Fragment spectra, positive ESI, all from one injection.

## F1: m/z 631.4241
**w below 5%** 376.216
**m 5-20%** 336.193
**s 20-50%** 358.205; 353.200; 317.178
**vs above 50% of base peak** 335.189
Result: No annotation. tR 7.0 min.

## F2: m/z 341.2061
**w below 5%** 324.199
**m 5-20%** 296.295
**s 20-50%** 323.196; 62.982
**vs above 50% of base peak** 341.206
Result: Unassigned. tR 7.0 min.

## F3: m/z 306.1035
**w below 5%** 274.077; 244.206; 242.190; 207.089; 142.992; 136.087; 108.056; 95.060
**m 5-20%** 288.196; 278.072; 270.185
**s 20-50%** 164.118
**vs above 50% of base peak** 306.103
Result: Best structure, with high confidence: CCN(CC)c1nc(C)cc(OP(=S)(OC)OC)n1 (C11H20N3O3PS, [M+H]+). Class: Carboxylic acids and derivatives. tR 7.1 min.
Fragment ions: 306.103 = precursor | 278.072 = C9H17N3O3PS+ (loss of C2H4) | 207.089 = C7H16N2O3P+ (loss of C4H5NS) | 164.118 = C9H14N3+ | 142.992 = C2H8O3PS+ | 136.087 = C7H10N3+ | 108.056 = C5H6N3+ | 95.060 = C5H7N2+
Chance of each structure for C11H20N3O3PS [M+H]+: CCN(CC)c1nc(C)cc(OP(=S)(OC)OC)n1 (94%) | something else (6%)

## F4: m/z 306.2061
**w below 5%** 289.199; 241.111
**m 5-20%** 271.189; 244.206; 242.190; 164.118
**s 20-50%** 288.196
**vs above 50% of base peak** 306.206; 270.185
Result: Likely formula C18H27NO3 ([M+H]+, ion C18H28NO3+). tR 7.1 min.
Fragment ions: 306.206 = precursor | 288.196 = C18H26NO2+ (loss of H2O) | 270.185 = C18H24NO+ (loss of 2 H2O) | 244.206 = C17H26N+ (loss of CH2O3) | 242.190 = C17H24N+ (loss of CH2O2 + H2O)
Chance of each structure for C18H27NO3 [M+H]+: C=C1NC2(C(O)C3(C)C=CCCC3)C(=O)OC2(C)C1CCC (14%) | CCCCCC(O)C=CCNC(Cc1ccccc1)C(=O)O (7%) | CNCCC1(C)C2CCC(C)C13CC(C=O)C(C(=O)O)=C3C2 (5%) | something else (74%)

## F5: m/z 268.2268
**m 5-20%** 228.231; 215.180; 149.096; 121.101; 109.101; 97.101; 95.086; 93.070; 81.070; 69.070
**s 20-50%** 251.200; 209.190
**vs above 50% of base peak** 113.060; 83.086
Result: The ion is C16H30NO2+. tR 7.2 min.
Fragment ions: 251.200 = C16H27O2+ (loss of NH3) | 215.180 = C16H23+ (loss of 2 H2O + NH3) | 209.190 = C14H25O+ (loss of C2H5NO) | 121.101 = C9H13+ | 113.060 = C6H9O2+ | 109.101 = C8H13+ | 97.101 = C7H13+ | 95.086 = C7H11+ | 93.070 = C7H9+ | 83.086 = C6H11+ | 81.070 = C6H9+ | 69.070 = C5H9+

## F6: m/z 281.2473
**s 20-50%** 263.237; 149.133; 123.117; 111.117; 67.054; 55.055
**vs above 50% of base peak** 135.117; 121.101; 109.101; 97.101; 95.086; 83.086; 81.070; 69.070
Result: The ion is C18H33O2+. Class: Fatty Acyls. tR 7.2 min.
Fragment ions: 263.237 = C18H31O+ (loss of H2O) | 149.133 = C11H17+ | 135.117 = C10H15+ | 123.117 = C9H15+ | 121.101 = C9H13+ | 111.117 = C8H15+ | 109.101 = C8H13+ | 97.101 = C7H13+ | 95.086 = C7H11+ | 83.086 = C6H11+ | 81.070 = C6H9+ | 69.070 = C5H9+ | 67.054 = C5H7+ | 55.055 = C4H7+

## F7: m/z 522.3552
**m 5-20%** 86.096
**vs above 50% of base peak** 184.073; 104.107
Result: [M+H]+ of LPC 18:1, C26H52NO7P (rule-based lipid annotation). Double-bond position and branching are not determined. tR 7.2 min.
Fragment ions: 184.073 = C5H15NO4P+ | 104.107 = C5H14NO+ | 86.096 = C5H12N+

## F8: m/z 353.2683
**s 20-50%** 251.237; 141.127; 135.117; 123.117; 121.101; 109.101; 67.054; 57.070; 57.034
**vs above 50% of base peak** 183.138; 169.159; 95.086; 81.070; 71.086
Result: The ion is C21H37O4+. tR 7.2 min.
Fragment ions: 251.237 = C17H31O+ | 183.138 = C11H19O2+ | 169.159 = C11H21O+ | 141.127 = C9H17O+ | 135.117 = C10H15+ | 123.117 = C9H15+ | 121.101 = C9H13+ | 109.101 = C8H13+ | 95.086 = C7H11+ | 81.070 = C6H9+ | 71.086 = C5H11+ | 67.054 = C5H7+ | 57.070 = C4H9+ | 57.034 = C3H5O+

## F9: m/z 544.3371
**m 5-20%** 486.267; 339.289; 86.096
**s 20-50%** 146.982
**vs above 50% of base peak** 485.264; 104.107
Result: C26H52NO7P, seen as [M+Na]+: LPC 18:1. Class: lysophosphatidylcholine. tR 7.2 min.
Fragment ions: 485.264 = C23H43NaO7P+ (loss of C3H9N) | 339.289 = C21H39O3+ | 146.982 = C2H5NaO4P+ | 104.107 = C5H14NO+ | 86.096 = C5H12N+

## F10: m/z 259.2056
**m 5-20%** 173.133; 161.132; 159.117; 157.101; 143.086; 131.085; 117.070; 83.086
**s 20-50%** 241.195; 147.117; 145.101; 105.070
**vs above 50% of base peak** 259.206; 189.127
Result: The ion is C18H27O+. tR 7.2 min.
Fragment ions: 259.206 = precursor | 241.195 = C18H25+ (loss of H2O) | 189.127 = C13H17O+ (loss of C5H10) | 173.133 = C13H17+ (loss of C5H10O) | 161.132 = C12H17+ (loss of C6H10O) | 159.117 = C12H15+ | 157.101 = C12H13+ | 147.117 = C11H15+ | 145.101 = C11H13+ | 143.086 = C11H11+ | 131.085 = C10H11+ | 117.070 = C9H9+ | 105.070 = C8H9+ | 83.086 = C6H11+

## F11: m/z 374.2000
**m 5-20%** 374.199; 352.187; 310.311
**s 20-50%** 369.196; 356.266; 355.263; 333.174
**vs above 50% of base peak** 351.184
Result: Not annotated. tR 7.2 min.

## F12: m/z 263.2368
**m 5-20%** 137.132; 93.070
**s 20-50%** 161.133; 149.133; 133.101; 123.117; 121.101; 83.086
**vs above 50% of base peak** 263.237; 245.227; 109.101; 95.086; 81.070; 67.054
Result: The ion is C18H31O+. Class: Fatty Acyls. tR 7.2 min.
Fragment ions: 263.237 = precursor | 245.227 = C18H29+ (loss of H2O) | 161.133 = C12H17+ | 149.133 = C11H17+ | 137.132 = C10H17+ | 133.101 = C10H13+ | 123.117 = C9H15+ | 121.101 = C9H13+ | 109.101 = C8H13+ | 95.086 = C7H11+ | 93.070 = C7H9+ | 83.086 = C6H11+ | 81.070 = C6H9+ | 67.054 = C5H7+

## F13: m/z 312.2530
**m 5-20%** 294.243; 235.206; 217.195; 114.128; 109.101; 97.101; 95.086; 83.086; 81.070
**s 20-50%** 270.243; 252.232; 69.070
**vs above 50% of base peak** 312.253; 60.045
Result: The ion is C18H34NO3+. tR 7.2 min.
Fragment ions: 312.253 = precursor | 294.243 = C18H32NO2+ (loss of H2O) | 270.243 = C16H32NO2+ (loss of C2H2O) | 252.232 = C16H30NO+ (loss of C2H4O2) | 235.206 = C16H27O+ (loss of C2H7NO2) | 217.195 = C16H25+ (loss of C2H9NO3) | 114.128 = C7H16N+ | 109.101 = C8H13+ | 97.101 = C7H13+ | 95.086 = C7H11+ | 83.086 = C6H11+ | 81.070 = C6H9+ | 69.070 = C5H9+ | 60.045 = C2H6NO+

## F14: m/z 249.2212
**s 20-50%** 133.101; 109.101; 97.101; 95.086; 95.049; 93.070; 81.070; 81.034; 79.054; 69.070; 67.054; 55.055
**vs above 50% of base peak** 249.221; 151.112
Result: The ion is C17H29O+. tR 7.3 min.
Fragment ions: 249.221 = precursor | 151.112 = C10H15O+ (loss of C7H14) | 133.101 = C10H13+ | 109.101 = C8H13+ | 97.101 = C7H13+ | 95.086 = C7H11+ | 95.049 = C6H7O+ | 93.070 = C7H9+ | 81.070 = C6H9+ | 81.034 = C5H5O+ | 79.054 = C6H7+ | 69.070 = C5H9+ | 67.054 = C5H7+ | 55.055 = C4H7+

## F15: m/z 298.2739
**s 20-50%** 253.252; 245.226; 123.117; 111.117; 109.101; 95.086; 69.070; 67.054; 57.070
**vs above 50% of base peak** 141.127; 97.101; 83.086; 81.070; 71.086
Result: The ion is C18H36NO2+. Class: Fatty Acyls. tR 7.3 min.
Fragment ions: 253.252 = C17H33O+ (loss of CH3NO) | 245.226 = C18H29+ (loss of 2 H2O + NH3) | 141.127 = C9H17O+ | 123.117 = C9H15+ | 111.117 = C8H15+ | 109.101 = C8H13+ | 97.101 = C7H13+ | 95.086 = C7H11+ | 83.086 = C6H11+ | 81.070 = C6H9+ | 71.086 = C5H11+ | 69.070 = C5H9+ | 67.054 = C5H7+ | 57.070 = C4H9+

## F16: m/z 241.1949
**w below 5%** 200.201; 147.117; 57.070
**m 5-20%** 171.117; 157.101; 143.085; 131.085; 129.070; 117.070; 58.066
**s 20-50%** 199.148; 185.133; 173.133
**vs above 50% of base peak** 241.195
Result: The ion is C18H25+. tR 7.3 min.
Fragment ions: 241.195 = precursor | 199.148 = C15H19+ (loss of C3H6) | 185.133 = C14H17+ (loss of C4H8) | 173.133 = C13H17+ (loss of C5H8) | 171.117 = C13H15+ (loss of C5H10) | 157.101 = C12H13+ (loss of C6H12) | 147.117 = C11H15+ (loss of C7H10) | 143.085 = C11H11+ (loss of C7H14) | 131.085 = C10H11+ | 129.070 = C10H9+ | 117.070 = C9H9+ | 57.070 = C4H9+

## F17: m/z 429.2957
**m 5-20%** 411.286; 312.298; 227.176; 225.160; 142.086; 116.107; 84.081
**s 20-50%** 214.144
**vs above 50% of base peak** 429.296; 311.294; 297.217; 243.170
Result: Likely formula C22H40N2O6 ([M+H]+, ion C22H41N2O6+). tR 7.4 min.
Fragment ions: 429.296 = precursor | 411.286 = C22H39N2O5+ (loss of H2O) | 311.294 = C20H39O2+ | 297.217 = C16H29N2O3+ | 243.170 = C12H23N2O3+ | 227.176 = C12H23N2O2+ | 225.160 = C12H21N2O2+ | 214.144 = C11H20NO3+ | 142.086 = C7H12NO2+ | 116.107 = C6H14NO+ | 84.081 = C5H10N+

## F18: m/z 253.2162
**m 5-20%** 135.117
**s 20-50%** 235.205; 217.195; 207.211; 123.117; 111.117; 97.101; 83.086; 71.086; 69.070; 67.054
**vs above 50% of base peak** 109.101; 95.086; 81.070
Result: The ion is C16H29O2+. tR 7.4 min.
Fragment ions: 235.205 = C16H27O+ (loss of H2O) | 217.195 = C16H25+ (loss of 2 H2O) | 207.211 = C15H27+ (loss of CH2O2) | 135.117 = C10H15+ | 123.117 = C9H15+ | 111.117 = C8H15+ | 109.101 = C8H13+ | 97.101 = C7H13+ | 95.086 = C7H11+ | 83.086 = C6H11+ | 81.070 = C6H9+ | 71.086 = C5H11+ | 69.070 = C5H9+ | 67.054 = C5H7+

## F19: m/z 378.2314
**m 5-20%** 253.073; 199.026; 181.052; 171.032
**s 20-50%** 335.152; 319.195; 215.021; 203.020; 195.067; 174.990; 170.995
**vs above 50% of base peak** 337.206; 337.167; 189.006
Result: No annotation. tR 7.4 min.

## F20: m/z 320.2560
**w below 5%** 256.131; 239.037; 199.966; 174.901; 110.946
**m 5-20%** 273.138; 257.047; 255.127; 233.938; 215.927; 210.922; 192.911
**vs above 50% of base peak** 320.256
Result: No annotation. tR 7.4 min.

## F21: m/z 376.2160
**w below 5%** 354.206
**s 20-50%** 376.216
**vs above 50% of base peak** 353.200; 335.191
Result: No confident match or formula. tR 7.5 min.

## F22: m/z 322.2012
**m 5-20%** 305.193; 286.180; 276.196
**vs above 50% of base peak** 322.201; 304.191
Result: Likely formula C18H27NO4 ([M+H]+, ion C18H28NO4+). tR 7.5 min.
Fragment ions: 322.201 = precursor | 304.191 = C18H26NO3+ (loss of H2O) | 286.180 = C18H24NO2+ (loss of 2 H2O) | 276.196 = C17H26NO2+ (loss of CH2O2)

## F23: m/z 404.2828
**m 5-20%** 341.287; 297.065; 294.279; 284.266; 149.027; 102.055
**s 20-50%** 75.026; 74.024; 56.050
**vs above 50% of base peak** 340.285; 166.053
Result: Likely formula C21H41NO4S ([M+H]+, ion C21H42NO4S+). Class: Carboxylic acids and derivatives. tR 7.5 min.
Fragment ions: 340.285 = C20H38NO3+ (loss of CH4OS) | 294.279 = C19H36NO+ | 166.053 = C5H12NO3S+ | 149.027 = C5H9O3S+ | 102.055 = C4H8NO2+ | 75.026 = C3H7S+ | 74.024 = C2H4NO2+ | 56.050 = C3H6N+
Chance of each structure for C21H41NO4S [M+H]+: 2-(hexadecanoylamino)-4-methylsulfinylbutanoic acid, CCCCCCCCCCCCCCCC(=O)NC(CCS(C)=O)C(=O)O (in silico) (16%) | something else (84%)

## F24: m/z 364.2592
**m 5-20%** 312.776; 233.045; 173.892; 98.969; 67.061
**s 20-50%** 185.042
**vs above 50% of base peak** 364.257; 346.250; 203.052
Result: No confident match or formula. tR 7.5 min.

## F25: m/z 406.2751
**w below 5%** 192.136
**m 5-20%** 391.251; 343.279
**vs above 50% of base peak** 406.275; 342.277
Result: No annotation. tR 7.5 min.

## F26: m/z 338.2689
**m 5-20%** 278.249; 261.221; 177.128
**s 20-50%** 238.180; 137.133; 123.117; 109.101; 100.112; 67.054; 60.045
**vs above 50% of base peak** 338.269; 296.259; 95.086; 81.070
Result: The ion is C20H36NO3+. tR 7.6 min.
Fragment ions: 338.269 = precursor | 296.259 = C18H34NO2+ (loss of C2H2O) | 278.249 = C18H32NO+ (loss of C2H4O2) | 261.221 = C18H29O+ (loss of C2H7NO2) | 238.180 = C14H24NO2+ | 177.128 = C12H17O+ | 137.133 = C10H17+ | 123.117 = C9H15+ | 109.101 = C8H13+ | 100.112 = C6H14N+ | 95.086 = C7H11+ | 81.070 = C6H9+ | 67.054 = C5H7+ | 60.045 = C2H6NO+

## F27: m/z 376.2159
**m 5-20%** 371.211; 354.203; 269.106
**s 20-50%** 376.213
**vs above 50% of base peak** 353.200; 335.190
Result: Not annotated. tR 7.6 min.

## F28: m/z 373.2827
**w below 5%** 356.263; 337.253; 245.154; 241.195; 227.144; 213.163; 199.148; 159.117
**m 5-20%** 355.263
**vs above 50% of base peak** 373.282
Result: Unknown. tR 7.6 min.

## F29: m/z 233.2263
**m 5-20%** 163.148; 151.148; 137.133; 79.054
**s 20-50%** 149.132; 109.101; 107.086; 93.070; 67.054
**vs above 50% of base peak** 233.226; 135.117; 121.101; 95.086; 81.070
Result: The ion is C17H29+. tR 7.6 min.
Fragment ions: 233.226 = precursor | 163.148 = C12H19+ (loss of C5H10) | 151.148 = C11H19+ (loss of C6H10) | 149.132 = C11H17+ (loss of C6H12) | 137.133 = C10H17+ (loss of C7H12) | 135.117 = C10H15+ (loss of C7H14) | 121.101 = C9H13+ | 109.101 = C8H13+ | 107.086 = C8H11+ | 95.086 = C7H11+ | 93.070 = C7H9+ | 81.070 = C6H9+ | 79.054 = C6H7+ | 67.054 = C5H7+

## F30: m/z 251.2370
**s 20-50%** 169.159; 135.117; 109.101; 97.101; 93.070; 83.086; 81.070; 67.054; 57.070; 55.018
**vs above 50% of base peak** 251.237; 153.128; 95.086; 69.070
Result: The ion is C17H31O+. Class: Organooxygen compounds. tR 7.6 min.
Fragment ions: 251.237 = precursor | 169.159 = C11H21O+ (loss of C6H10) | 153.128 = C10H17O+ (loss of C7H14) | 135.117 = C10H15+ | 109.101 = C8H13+ | 97.101 = C7H13+ | 95.086 = C7H11+ | 93.070 = C7H9+ | 83.086 = C6H11+ | 81.070 = C6H9+ | 69.070 = C5H9+ | 67.054 = C5H7+ | 57.070 = C4H9+ | 55.018 = C3H3O+

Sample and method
Study organism: Mammalia
Mass spectrometer: Q Exactive
Material: in vitro digested food
Method: LC-MS/MS, Q Exactive, DDA
Extract: 50% methanol
Dataset: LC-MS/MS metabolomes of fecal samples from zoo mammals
Tags: Feces
